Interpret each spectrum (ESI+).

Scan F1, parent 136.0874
54.0344, 9 [C3H4N+ loss of C4H6N2];
55.0296, 5 [C2H3N2+ loss of C5H7N];
55.0422, 16;
56.0500, 7 [C3H6N+ loss of C4H4N2];
68.0499, 13 [C4H6N+ loss of C3H4N2];
69.0451, 7 [C3H5N2+ loss of C4H5N];
83.0606, 4 [C4H7N2+ loss of C3H3N];
93.0449, 12 [C5H5N2+ loss of C2H5N];
94.0527, 9;
95.0605, 51 [C5H7N2+ loss of C2H3N];
96.0557, 23 [C4H6N3+ loss of C3H4];
96.0683, 38;
97.0762, 5 [C5H9N2+ loss of C2HN];
108.0684, 5;
109.0763, 43 [C6H9N2+ loss of HCN];
111.0555, 12;
134.0717, 11;
136.0874, 100 [C7H10N3+ precursor]
Call: The ion is C7H10N3+. (p = 0.94). Retention 568 s.

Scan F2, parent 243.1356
93.0450, 3;
97.0762, 4 [C5H9N2+];
106.9510, 5;
107.9670, 12;
120.0561, 9 [C6H6N3+];
124.0875, 3;
134.0718, 3;
161.0825, 90 [C8H9N4+ loss of C4H6N2];
162.0793, 3;
162.0850, 9;
163.0981, 5 [C8H11N4+ loss of C4H4N2];
175.0985, 3;
179.0932, 29;
202.1094, 100 [C10H12N5+ loss of C2H3N];
203.1127, 10;
220.1196, 64;
221.1231, 8;
243.1355, 20 [C12H15N6+ precursor]
Call: The ion is C12H15N6+. This ion alone may not settle the call. (p = 0.96). Retention 570 s.

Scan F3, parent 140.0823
56.0500, 11 [C3H6N+ loss of C3H4N2O];
58.0293, 11 [C2H4NO+ loss of C4H6N2];
58.0657, 11 [C3H8N+ loss of C3H2N2O];
71.0607, 8 [C3H7N2+ loss of C3H3NO];
81.0450, 8 [C4H5N2+ loss of C2H5NO];
82.0654, 13 [C5H8N+ loss of CH2N2O];
95.0605, 41 [C5H7N2+ loss of CH3NO];
97.0762, 16 [C5H9N2+ loss of HNCO];
98.0714, 100 [C4H8N3+ loss of C2H2O];
99.0554, 16 [C4H7N2O+ loss of C2H3N];
99.0918, 16;
100.0507, 11 [C3H6N3O+ loss of C3H4];
108.0684, 10;
113.0711, 7 [C5H9N2O+ loss of HCN];
116.9722, 13;
122.0716, 49 [C6H8N3+ loss of H2O];
123.0919, 21;
140.0823, 33 [C6H10N3O+ precursor]
Call: Likely formula C6H9N3O ([M+H]+, ion C6H10N3O+). (p = 0.84). Retention 572 s.

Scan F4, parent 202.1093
68.0499, 3;
79.0293, 9 [C4H3N2+];
93.0449, 9 [C5H5N2+];
95.0604, 3;
119.0608, 3;
120.0560, 19 [C6H6N3+ loss of C4H6N2];
121.0638, 5;
122.0716, 3;
124.0874, 3;
134.0717, 4 [C7H8N3+ loss of C3H4N2];
136.0875, 3;
160.0751, 3;
161.0824, 100 [C8H9N4+ loss of C2H3N];
162.0784, 3;
162.0856, 8;
175.0985, 3;
179.0931, 12;
202.1094, 30 [C10H12N5+ precursor]
Call: The ion is C10H12N5+. (p = 0.99). Retention 575 s.

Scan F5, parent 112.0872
54.0344, 4 [C3H4N+ loss of C2H6N2];
56.0500, 4 [C3H6N+ loss of C2H4N2];
58.0656, 7 [C3H8N+ loss of C2H2N2];
68.0499, 10 [C4H6N+ loss of CH4N2];
69.0451, 10 [C3H5N2+ loss of C2H5N];
70.0655, 26 [C4H8N+ loss of CH2N2];
71.0607, 19 [C3H7N2+ loss of C2H3N];
72.0811, 4 [C4H10N+ loss of CN2];
82.0653, 2;
83.0606, 17 [C4H7N2+ loss of CH3N];
84.0809, 2;
85.0762, 7 [C4H9N2+ loss of HCN];
89.0021, 4;
95.0605, 11 [C5H7N2+ loss of NH3];
96.0809, 16;
98.0074, 3;
110.0715, 2;
112.0872, 100 [C5H10N3+ precursor]
Call: The ion is C5H10N3+. (p = 1.00). Retention 575 s.

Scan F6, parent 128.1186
58.0656, 3;
59.0609, 30 [C2H7N2+ loss of C4H7N];
60.0449, 23;
70.0655, 26 [C4H8N+ loss of C2H6N2];
83.0606, 12 [C4H7N2+ loss of C2H7N];
84.0810, 3;
85.0762, 8 [C4H9N2+ loss of C2H5N];
86.0966, 2;
87.0918, 4 [C4H11N2+ loss of C2H3N];
111.0919, 100 [C6H11N2+ loss of NH3];
112.0952, 8;
128.1185, 13 [C6H14N3+ precursor]
Call: The ion is C6H14N3+. (p = 1.00). Retention 576 s.
Candidates for C6H13N3 [M+H]+, with the chance of each: 0.10 2-(2-methyl-4,5-dihydroimidazol-1-yl)ethanamine, CC1=NCCN1CCN; 0.90 none of these

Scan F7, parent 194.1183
58.0656, 17 [C3H8N+];
89.0598, 3;
107.0494, 3 [C7H7O+ loss of C4H9NO];
125.9646, 4;
128.9512, 3;
131.9514, 3;
135.0445, 49 [C8H7O2+ loss of C3H9N];
136.0478, 4;
141.9709, 4;
142.9786, 5;
149.9618, 4;
153.0274, 5;
154.9671, 3;
170.9734, 11;
171.0380, 4;
172.9778, 3;
176.9726, 6;
194.1182, 100 [C11H16NO2+ precursor]
Call: Likely formula C11H15NO2 ([M+H]+, ion C11H16NO2+). (p = 0.93). Retention 672 s.
Candidates for C11H15NO2 [M+H]+, with the chance of each: 0.24 Butyl 4-aminobenzoate, CCCCOC(=O)c1ccc(N)cc1; 0.04 CC(N)CCc1ccc2cc1OCO2; 0.04 CNC(C)Cc1cccc(C(=O)O)c1 (in silico); 0.68 none of these

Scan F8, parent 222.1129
58.0656, 49 [C3H8N+];
79.0545, 4 [C6H7+];
91.0543, 18 [C7H7+];
93.0699, 9 [C7H9+];
113.9639, 7;
119.0495, 50 [C8H7O+];
120.0527, 5;
135.0446, 12 [C8H7O2+ loss of C4H9NO];
137.9648, 5;
141.9590, 6;
155.9750, 18;
163.0391, 10 [C9H7O3+ loss of C3H9N];
165.0548, 15 [C9H9O3+ loss of C3H7N];
177.9570, 9;
178.1230, 48 [C11H16NO+ loss of CO2];
179.1264, 6;
200.9733, 11;
222.1127, 100 [C12H16NO3+ precursor]
Call: The ion is C12H16NO3+. (p = 1.00). Retention 676 s.

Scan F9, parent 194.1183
58.0656, 18 [C3H8N+];
82.9335, 3;
102.9485, 3;
125.9644, 4;
126.9724, 4;
128.9511, 3;
131.9515, 4;
135.0445, 54 [C8H7O2+ loss of C3H9N];
141.9708, 10;
142.9785, 4;
149.9620, 7;
153.0275, 5;
154.9670, 3;
170.9734, 12;
171.0382, 3;
172.9779, 7;
176.9723, 6;
194.1182, 100 [C11H16NO2+ precursor]
Call: The ion is C11H16NO2+. (p = 0.99). Retention 683 s.
Candidates, with the chance of each: 0.06 4-[2-(methylamino)propyl]benzoic acid, CNC(C)Cc1ccc(C(=O)O)cc1 as [M+H]+; 0.06 3,4-Methylenedioxy-N-methylamphetamine (MDMA), CNC(C)Cc1ccc2c(c1)OCO2 as [M+H]+; 0.05 (4-carboxyphenyl)methyl-trimethylazanium, C[N+](C)(C)Cc1ccc(C(=O)O)cc1 as [M]+; 0.83 none of these

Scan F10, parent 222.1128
58.0657, 50 [C3H8N+];
91.0543, 15 [C7H7+];
93.0700, 6 [C7H9+];
113.9641, 4;
119.0495, 54 [C8H7O+];
135.0444, 16 [C8H7O2+ loss of C4H9NO];
137.9645, 6;
141.9588, 6;
155.9750, 13;
156.9824, 6;
159.9694, 6;
163.0393, 13 [C9H7O3+ loss of C3H9N];
165.0550, 13 [C9H9O3+ loss of C3H7N];
177.9567, 8;
178.1231, 46 [C11H16NO+ loss of CO2];
179.1264, 7;
200.9731, 12;
222.1127, 100 [C12H16NO3+ precursor]
Call: The ion is C12H16NO3+. (p = 1.00). Retention 719 s.

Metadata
Mass spectrometer: Q Exactive
Run details: run type: blank
Study: Nicotine Feeding Response Metabolomics
